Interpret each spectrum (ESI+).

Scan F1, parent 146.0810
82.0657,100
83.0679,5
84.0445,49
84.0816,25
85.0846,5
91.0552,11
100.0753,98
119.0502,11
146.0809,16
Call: Likely formula C6H11NO3 ([M+H]+, ion C6H12NO3+). Class: Carboxylic acids and derivatives. Observed at 21 s.
Peaks: 82.0657 = C5H8N+; 84.0445 = C4H6NO+; 84.0816 = C5H10N+; 100.0753 = C5H10NO+; 146.0809 = precursor
Structure candidates for C6H11NO3 [M+H]+, most likely first: O=C(O)C1CC(O)CCN1, p=0.17; O=C(O)C1CCC(O)CN1, p=0.10; other, p=0.73

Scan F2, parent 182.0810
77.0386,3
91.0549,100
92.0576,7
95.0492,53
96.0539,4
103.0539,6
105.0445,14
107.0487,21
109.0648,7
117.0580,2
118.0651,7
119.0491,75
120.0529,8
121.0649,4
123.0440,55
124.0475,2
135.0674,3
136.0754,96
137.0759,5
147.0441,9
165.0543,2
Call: [M+H]+, C9H11NO3, NC(Cc1ccc(O)cc1)C(=O)O, Tyrosine [level 2]. Class: Organic acids and derivatives / Carboxylic acids and derivatives. Observed at 22 s.
Peaks: 77.0386 = C6H5+ phenyl; 91.0549 = C7H7+ benzyl/tropylium; 95.0492 = C6H7O+ (*c1ccc(O)cc1); 103.0539 = C8H7+; 107.0487 = C7H7O+ hydroxybenzyl; 109.0648 = C7H9O+ (*Cc1ccc(O)cc1); 118.0651 = C8H8N+; 119.0491 = C8H7O+; 121.0649 = C8H9O+; 123.0440 = C7H7O2+; 136.0754 = C8H10NO+ tyrosine immonium; 147.0441 = C9H7O2+; 165.0543 = C9H9O3+

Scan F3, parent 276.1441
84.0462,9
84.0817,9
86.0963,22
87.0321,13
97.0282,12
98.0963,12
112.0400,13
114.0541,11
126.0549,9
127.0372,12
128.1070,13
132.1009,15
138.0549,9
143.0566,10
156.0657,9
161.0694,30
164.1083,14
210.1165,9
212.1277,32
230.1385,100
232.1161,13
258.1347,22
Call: The ion is C12H22NO6+. Class: Carboxylic acids and derivatives. Observed at 25 s.
Peaks: 84.0817 = C5H10N+; 86.0963 = C5H12N+; 97.0282 = C5H5O2+; 98.0963 = C6H12N+; 112.0400 = C5H6NO2+; 114.0541 = C5H8NO2+; 126.0549 = C6H8NO2+; 128.1070 = C7H14NO+; 132.1009 = C6H14NO2+; 138.0549 = C7H8NO2+; 156.0657 = C7H10NO3+; 212.1277 = C11H18NO3+; 230.1385 = C11H20NO4+; 232.1161 = C10H18NO5+; 258.1347 = C12H20NO5+
Structure candidates for C12H23NO7 [M+H-H2O]+, most likely first: CC(C)CC(NCC(=O)C(O)C(O)C(O)CO)C(=O)O, p=0.18; CC(C)CC(NC(C=O)C(O)C(O)C(O)CO)C(=O)O, p=0.16; other, p=0.66

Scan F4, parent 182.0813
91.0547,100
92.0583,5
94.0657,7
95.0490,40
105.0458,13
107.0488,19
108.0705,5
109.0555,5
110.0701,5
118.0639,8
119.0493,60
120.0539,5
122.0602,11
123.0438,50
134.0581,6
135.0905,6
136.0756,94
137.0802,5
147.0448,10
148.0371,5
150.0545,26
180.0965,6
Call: Formula C9H11NO3, ion [M+H]+. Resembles Tyrosine (NC(Cc1ccc(O)cc1)C(=O)O) but not peak for peak; possibly an isomer. The spectrum does not separate it from 3-Hydroxyphenylalanine (NC(Cc1cccc(O)c1)C(=O)O). Class: Carboxylic acids and derivatives. Observed at 25 s.
Peaks: 91.0547 = C7H7+; 95.0490 = C6H7O+; 107.0488 = C7H7O+; 118.0639 = C8H8N+; 119.0493 = C8H7O+; 123.0438 = C7H7O2+; 136.0756 = C8H10NO+; 147.0448 = C9H7O2+

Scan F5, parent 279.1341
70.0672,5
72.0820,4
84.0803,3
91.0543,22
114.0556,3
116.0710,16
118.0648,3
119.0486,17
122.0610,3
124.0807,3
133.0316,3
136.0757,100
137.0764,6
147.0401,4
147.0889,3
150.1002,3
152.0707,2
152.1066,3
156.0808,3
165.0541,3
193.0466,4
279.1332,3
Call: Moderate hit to tyrosyl-proline, NC(Cc1ccc(O)cc1)C(=O)N1CCCC1C(=O)O; C14H18N2O4 as [M+H]+. The formula is firmer than the structure. (Carboxylic acids and derivatives). Observed at 39 s.
Peaks: 91.0543 = C7H7+; 114.0556 = C5H8NO2+; 116.0710 = C5H10NO2+; 118.0648 = C8H8N+; 119.0486 = C8H7O+; 136.0757 = C8H10NO+; 147.0401 = C4H7N2O4+; 279.1332 = precursor

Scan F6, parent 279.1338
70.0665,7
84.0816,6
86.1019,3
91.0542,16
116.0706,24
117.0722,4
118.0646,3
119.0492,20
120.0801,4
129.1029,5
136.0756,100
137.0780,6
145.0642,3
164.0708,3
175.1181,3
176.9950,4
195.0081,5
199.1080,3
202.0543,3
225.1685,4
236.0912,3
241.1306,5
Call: tyrosyl-proline, NC(Cc1ccc(O)cc1)C(=O)N1CCCC1C(=O)O or a close isomer (C14H18N2O4, [M+H]+). Class: Carboxylic acids and derivatives. Observed at 44 s.
Peaks: 84.0816 = C5H10N+; 91.0542 = C7H7+; 116.0706 = C5H10NO2+; 119.0492 = C8H7O+; 129.1029 = C6H13N2O+; 136.0756 = C8H10NO+
Structure candidates for C14H18N2O4 [M+H]+, most likely first: tyrosyl-proline, NC(Cc1ccc(O)cc1)C(=O)N1CCCC1C(=O)O, p=0.92; other, p=0.08

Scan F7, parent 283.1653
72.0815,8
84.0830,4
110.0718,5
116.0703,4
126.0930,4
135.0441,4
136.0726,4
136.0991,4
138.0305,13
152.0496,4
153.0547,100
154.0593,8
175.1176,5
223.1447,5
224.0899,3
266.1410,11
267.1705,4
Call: Likely formula C14H22N2O4 ([M+H]+, ion C14H23N2O4+). Class: Phenols. Observed at 48 s.
Peaks: 72.0815 = C4H10N+; 135.0441 = C8H7O2+; 138.0305 = C7H6O3+•; 152.0496 = C11H6N+; 153.0547 = C8H9O3+; 223.1447 = C12H19N2O2+
Structure candidates for C14H22N2O4 [M+H]+, most likely first: COc1c(O)ccc(CCC(=O)NCCCCN)c1O (in silico), p=0.14; other, p=0.86

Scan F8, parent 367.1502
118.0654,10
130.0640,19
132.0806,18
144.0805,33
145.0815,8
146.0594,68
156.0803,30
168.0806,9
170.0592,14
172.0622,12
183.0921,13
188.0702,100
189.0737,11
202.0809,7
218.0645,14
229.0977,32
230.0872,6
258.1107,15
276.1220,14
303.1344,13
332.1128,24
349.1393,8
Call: Level 3: C17H22N2O7 | [M+H]+ | 1-beta-D-Glucopyranosyl-L-tryptophan or isomer | NC(Cc1cn(C2OC(CO)C(O)C(O)C2O)c2ccccc12)C(=O)O. Class: Nucleoside and nucleotide analogues. Observed at 51 s.
Peaks: 118.0654 = C8H8N+; 130.0640 = C9H8N+; 132.0806 = C9H10N+; 144.0805 = C10H10N+; 146.0594 = C9H8NO+; 156.0803 = C11H10N+; 168.0806 = C12H10N+; 170.0592 = C11H8NO+; 172.0622 = C10H8N2O+•; 183.0921 = C12H11N2+; 188.0702 = C11H10NO2+; 218.0645 = C8H12NO6+; 229.0977 = C13H13N2O2+; 258.1107 = C15H16NO3+; 276.1220 = C15H18NO4+; 303.1344 = C16H19N2O4+; 332.1128 = C17H18NO6+

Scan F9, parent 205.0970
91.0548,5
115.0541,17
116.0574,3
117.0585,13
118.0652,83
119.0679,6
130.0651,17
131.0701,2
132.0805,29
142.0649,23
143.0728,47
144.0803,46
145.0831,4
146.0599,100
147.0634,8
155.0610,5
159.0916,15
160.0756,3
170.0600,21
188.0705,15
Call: Putatively Tryptophan (C11H12N2O2, [M+H]+): NC(Cc1c[nH]c2ccccc12)C(=O)O. (Indoles and derivatives). Observed at 53 s.
Peaks: 91.0548 = C7H7+; 115.0541 = C9H7+; 118.0652 = C8H8N+ (*c1c[nH]c2ccccc12); 130.0651 = C9H8N+ indolylmethyl (quinolinium); 132.0805 = C9H10N+ (*Cc1c[nH]c2ccccc12); 142.0649 = C10H8N+; 143.0728 = C10H9N+•; 144.0803 = C10H10N+; 146.0599 = C9H8NO+; 159.0916 = C10H11N2+ tryptophan immonium; 170.0600 = C11H8NO+; 188.0705 = C11H10NO2+

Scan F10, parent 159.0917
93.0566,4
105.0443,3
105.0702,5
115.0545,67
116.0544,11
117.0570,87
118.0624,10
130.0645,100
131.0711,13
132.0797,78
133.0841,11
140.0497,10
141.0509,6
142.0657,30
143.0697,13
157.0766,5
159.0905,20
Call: Likely formula C10H10N2 ([M+H]+, ion C10H11N2+). Class: Indoles and derivatives. Observed at 55 s.
Peaks: 105.0702 = C8H9+; 115.0545 = C9H7+; 117.0570 = C8H7N+•; 130.0645 = C9H8N+; 132.0797 = C9H10N+; 142.0657 = C10H8N+; 159.0905 = precursor
Structure candidates for C10H10N2 [M+H]+, most likely first: 1,2,3,4-tetrahydropyrrolo[2,3-b]indole, c1ccc2c3c([nH]c2c1)NCC3, p=0.39; 3-(aziridin-2-yl)-1H-indole, c1ccc2c(C3CN3)c[nH]c2c1, p=0.10; 2-(1H-indol-3-yl)ethanimine, N=CCc1c[nH]c2ccccc12, p=0.06; other, p=0.45

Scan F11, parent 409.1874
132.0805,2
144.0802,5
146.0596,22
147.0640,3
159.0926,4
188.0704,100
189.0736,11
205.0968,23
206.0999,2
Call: The ion is C22H25N4O4+. Class: Indoles and derivatives. Observed at 55 s.
Peaks: 144.0802 = C10H10N+; 146.0596 = C9H8NO+; 188.0704 = C11H10NO2+; 205.0968 = C11H13N2O2+
Structure candidates for C11H12N2O2 [2M+H]+, most likely first: Tryptophan, NC(Cc1c[nH]c2ccccc12)C(=O)O, p=0.30; other, p=0.70

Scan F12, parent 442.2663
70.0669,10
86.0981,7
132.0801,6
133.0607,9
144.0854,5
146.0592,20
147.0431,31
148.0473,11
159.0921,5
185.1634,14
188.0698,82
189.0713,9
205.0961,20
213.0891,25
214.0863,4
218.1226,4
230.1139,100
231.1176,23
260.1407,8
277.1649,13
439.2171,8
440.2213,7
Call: Likely formula C20H35N5O6 ([M+H]+, ion C20H36N5O6+). Observed at 56 s.
Peaks: 132.0801 = C9H10N+; 133.0607 = C4H9N2O3+; 146.0592 = C9H8NO+; 147.0431 = C9H7O2+; 159.0921 = C10H11N2+; 188.0698 = C11H10NO2+; 205.0961 = C11H13N2O2+; 213.0891 = C12H11N3O+•; 230.1139 = C9H16N3O4+

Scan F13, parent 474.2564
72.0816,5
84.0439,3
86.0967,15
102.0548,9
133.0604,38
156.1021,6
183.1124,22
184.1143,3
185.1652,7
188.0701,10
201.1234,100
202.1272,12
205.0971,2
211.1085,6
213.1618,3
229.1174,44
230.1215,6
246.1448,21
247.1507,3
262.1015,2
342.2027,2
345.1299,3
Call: Likely formula C20H35N5O8 ([M+H]+, ion C20H36N5O8+). Observed at 57 s.
Peaks: 72.0816 = C4H10N+; 86.0967 = C5H12N+; 102.0548 = C4H8NO2+; 133.0604 = C4H9N2O3+; 156.1021 = C8H14NO2+; 183.1124 = C9H15N2O2+; 185.1652 = C10H21N2O+; 188.0701 = C11H10NO2+; 201.1234 = C9H17N2O3+; 211.1085 = C10H15N2O3+; 229.1174 = C10H17N2O4+; 246.1448 = C10H20N3O4+
Structure candidates for C20H35N5O8 [M+H]+, most likely first: CC(C)CC(NC(=O)C(NC(=O)C(N)CCC(=O)O)C(C)C)C(=O)NC(CC(N)=O)C(=O)O (in silico), p=0.18; CCC(C)C(NC(=O)C(NC(=O)C(N)CCC(=O)O)C(C)C)C(=O)NC(CC(N)=O)C(=O)O (in silico), p=0.04; other, p=0.78

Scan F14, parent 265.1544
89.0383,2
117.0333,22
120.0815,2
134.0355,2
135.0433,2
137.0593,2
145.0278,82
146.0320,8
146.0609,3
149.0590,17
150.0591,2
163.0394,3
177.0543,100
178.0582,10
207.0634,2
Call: Putatively Feruloylputrescine (C14H20N2O3, [M+H]+): COc1cc(C=CC(=O)NCCCCN)ccc1O. Compound class: Cinnamic acids and derivatives. Observed at 62 s.
Peaks: 89.0383 = C7H5+; 117.0333 = C8H5O+; 135.0433 = C8H7O2+; 145.0278 = C9H5O2+; 149.0590 = C9H9O2+ (*C=Cc1ccc(O)c(OC)c1); 177.0543 = C10H9O3+ feruloyl acylium

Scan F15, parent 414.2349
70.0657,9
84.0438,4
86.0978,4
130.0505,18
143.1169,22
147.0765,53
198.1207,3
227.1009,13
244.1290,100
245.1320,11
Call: Likely formula C18H31N5O6 ([M+H]+, ion C18H32N5O6+). Class: Polypeptides. Observed at 74 s.
Peaks: 70.0657 = C4H8N+; 130.0505 = C5H8NO3+; 143.1169 = C7H15N2O+; 147.0765 = C5H11N2O3+; 244.1290 = C10H18N3O4+
Structure candidates for C18H31N5O6 [M+H]+, most likely first: CC(C)CC(NC(=O)CN)C(=O)N1CCCC1C(=O)NC(CCC(N)=O)C(=O)O (in silico), p=0.06; CCC(C)C(NC(=O)CN)C(=O)N1CCCC1C(=O)NC(CCC(N)=O)C(=O)O (in silico), p=0.05; other, p=0.89

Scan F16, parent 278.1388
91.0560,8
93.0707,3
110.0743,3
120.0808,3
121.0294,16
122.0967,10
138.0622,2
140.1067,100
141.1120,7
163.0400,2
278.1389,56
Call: Likely formula C15H19NO4 ([M+H]+, ion C15H20NO4+). Class: Benzene and substituted derivatives. Observed at 80 s.
Peaks: 122.0967 = C8H12N+; 140.1067 = C8H14NO+; 278.1389 = precursor

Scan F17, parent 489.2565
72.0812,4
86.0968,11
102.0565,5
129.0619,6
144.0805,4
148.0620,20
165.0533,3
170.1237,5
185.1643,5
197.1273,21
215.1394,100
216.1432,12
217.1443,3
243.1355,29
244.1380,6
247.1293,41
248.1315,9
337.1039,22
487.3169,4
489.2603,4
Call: Likely formula C21H36N4O9 ([M+H]+, ion C21H37N4O9+). Class: Polypeptides. Observed at 96 s.
Peaks: 86.0968 = C5H12N+; 144.0805 = C10H10N+; 148.0620 = C8H8N2O+•; 185.1643 = C10H21N2O+; 197.1273 = C10H17N2O2+; 215.1394 = C10H19N2O3+; 243.1355 = C14H17N3O+•; 247.1293 = C10H19N2O5+; 489.2603 = precursor

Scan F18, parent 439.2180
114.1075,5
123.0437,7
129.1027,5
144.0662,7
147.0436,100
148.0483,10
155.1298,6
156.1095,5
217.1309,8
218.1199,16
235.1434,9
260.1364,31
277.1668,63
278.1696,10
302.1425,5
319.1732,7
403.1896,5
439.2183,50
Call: Likely formula C20H30N4O7 ([M+H]+, ion C20H31N4O7+). Class: Cinnamic acids and derivatives. Observed at 105 s.
Peaks: 123.0437 = C7H7O2+; 129.1027 = C6H13N2O+; 144.0662 = C6H10NO3+; 147.0436 = C9H7O2+; 155.1298 = C7H15N4+; 235.1434 = C13H19N2O2+; 439.2183 = precursor
Structure candidates for C20H30N4O7 [M+H]+, most likely first: N=C(NCCCCNC(=O)C=Cc1ccc(O)cc1)NC1OC(CO)C(O)C(O)C1O (in silico), p=0.15; other, p=0.85

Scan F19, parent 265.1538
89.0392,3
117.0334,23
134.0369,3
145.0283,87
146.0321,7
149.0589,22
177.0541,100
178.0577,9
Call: Neutral formula C14H20N2O3 ([M+H]+); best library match Feruloylputrescine, SMILES c1(OC)cc(C=CC(=O)NCCCCN)ccc1O. Class: Phenylpropanoids and polyketides > Cinnamic acids and derivatives. Observed at 118 s.
Peaks: 89.0392 = C7H5+; 117.0334 = C8H5O+; 145.0283 = C9H5O2+; 149.0589 = C9H9O2+ (*C=Cc1ccc(O)c(OC)c1); 177.0541 = C10H9O3+ feruloyl acylium

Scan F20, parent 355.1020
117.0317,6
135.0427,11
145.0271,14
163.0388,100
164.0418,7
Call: [M+H]+ of Chlorogenic Acid (C16H18O9); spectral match. O=C(C=Cc1ccc(O)c(O)c1)OC1CC(O)(C(=O)O)CC(O)C1O The isomer Cryptochlorogenic acid (O=C(C=Cc1ccc(O)c(O)c1)OC1C(O)CC(O)(C(=O)O)CC1O) fits about as well. Compound class: Organooxygen compounds. Observed at 128 s.
Peaks: 135.0427 = C8H7O2+; 145.0271 = C9H5O2+; 163.0388 = C9H7O3+

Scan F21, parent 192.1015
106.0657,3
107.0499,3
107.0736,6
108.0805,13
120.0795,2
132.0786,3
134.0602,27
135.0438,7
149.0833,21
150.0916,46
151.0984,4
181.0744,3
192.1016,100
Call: The ion is C11H14NO2+. Class: Pyridines and derivatives. Observed at 164 s.
Peaks: 106.0657 = C7H8N+; 107.0499 = C7H7O+; 107.0736 = C7H9N+•; 108.0805 = C7H10N+; 120.0795 = C8H10N+; 134.0602 = C8H8NO+; 135.0438 = C8H7O2+; 149.0833 = C9H11NO+•; 150.0916 = C9H12NO+; 192.1016 = precursor

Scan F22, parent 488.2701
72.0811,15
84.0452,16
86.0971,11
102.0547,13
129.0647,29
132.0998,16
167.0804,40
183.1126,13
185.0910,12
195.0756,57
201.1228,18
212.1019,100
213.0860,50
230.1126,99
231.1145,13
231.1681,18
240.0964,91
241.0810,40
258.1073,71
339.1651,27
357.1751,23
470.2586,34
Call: Likely formula C21H37N5O8 ([M+H]+, ion C21H38N5O8+). Observed at 187 s.
Peaks: 72.0811 = C4H10N+; 84.0452 = C4H6NO+; 86.0971 = C5H12N+; 102.0547 = C4H8NO2+; 129.0647 = C5H9N2O2+; 167.0804 = C8H11N2O2+; 183.1126 = C9H15N2O2+; 185.0910 = C8H13N2O3+; 195.0756 = C9H11N2O3+; 201.1228 = C9H17N2O3+; 212.1019 = C9H14N3O3+; 213.0860 = C9H13N2O4+; 230.1126 = C9H16N3O4+; 240.0964 = C10H14N3O4+; 241.0810 = C10H13N2O5+; 258.1073 = C10H16N3O5+; 339.1651 = C15H23N4O5+; 357.1751 = C15H25N4O6+; 470.2586 = C21H36N5O7+
Structure candidates for C21H37N5O8 [M+H]+, most likely first: CC(C)CC(NC(=O)C(NC(=O)C(CCC(=O)O)NC(=O)C(N)CCC(N)=O)C(C)C)C(=O)O (in silico), p=0.08; CCC(C)C(NC(=O)C(NC(=O)C(CCC(=O)O)NC(=O)C(N)CCC(N)=O)C(C)C)C(=O)O (in silico), p=0.05; other, p=0.87

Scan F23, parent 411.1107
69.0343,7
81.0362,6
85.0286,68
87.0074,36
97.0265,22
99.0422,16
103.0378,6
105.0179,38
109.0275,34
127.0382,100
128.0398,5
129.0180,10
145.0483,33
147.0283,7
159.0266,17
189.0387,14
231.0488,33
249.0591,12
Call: Level 3: related to the [M+H-H2O]+ ion of Palatinose, O=C(CO)C(O)C(O)C(O)COC1OC(CO)C(O)C(O)C1O, with +C3H2O3 (+86.0004 Da). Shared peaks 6, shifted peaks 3. That gives C15H23O13+. Treat the relationship as a lead only. Observed at 308 s.
Peaks: 69.0343 = C4H5O+; 85.0286 = C4H5O2+; 109.0275 = C6H5O2+; 127.0382 = C6H7O3+; 145.0483 = C6H9O4+; 231.0488 = C9H11O7+; 249.0591 = C9H13O8+

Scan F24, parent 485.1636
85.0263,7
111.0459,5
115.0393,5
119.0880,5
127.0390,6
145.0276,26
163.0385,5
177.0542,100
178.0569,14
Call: The ion is C22H29O12+. Observed at 314 s.
Peaks: 115.0393 = C5H7O3+; 127.0390 = C6H7O3+; 145.0276 = C9H5O2+; 163.0385 = C9H7O3+; 177.0542 = C10H9O3+

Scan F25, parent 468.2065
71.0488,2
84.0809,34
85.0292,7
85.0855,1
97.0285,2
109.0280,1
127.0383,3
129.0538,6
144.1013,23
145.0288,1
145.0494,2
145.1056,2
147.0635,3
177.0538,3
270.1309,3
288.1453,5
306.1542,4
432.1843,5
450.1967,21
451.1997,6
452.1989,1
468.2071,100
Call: Tentative composition C19H34NO12+. Observed at 323 s.
Peaks: 71.0488 = C4H7O+; 84.0809 = C5H10N+; 85.0292 = C4H5O2+; 97.0285 = C5H5O2+; 127.0383 = C6H7O3+; 129.0538 = C6H9O3+; 144.1013 = C7H14NO2+; 145.0494 = C6H9O4+; 177.0538 = C10H9O3+; 288.1453 = C13H22NO6+; 306.1542 = C13H24NO7+; 432.1843 = C19H30NO10+; 450.1967 = C19H32NO11+; 468.2071 = precursor

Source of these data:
Source given for the study: food metagenome
Acquired on: maXis
Study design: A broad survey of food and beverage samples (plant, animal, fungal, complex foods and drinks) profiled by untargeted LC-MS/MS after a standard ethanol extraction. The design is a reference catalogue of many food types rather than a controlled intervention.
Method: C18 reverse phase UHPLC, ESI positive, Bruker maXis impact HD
Food category: food_source_plant
Setting: solid material, frozen
Material: Pepper_hot_chili_raw
Extract: ethanol-water (19:1)
Title: GFOP - Food - Beverage - Data set 1
Tags: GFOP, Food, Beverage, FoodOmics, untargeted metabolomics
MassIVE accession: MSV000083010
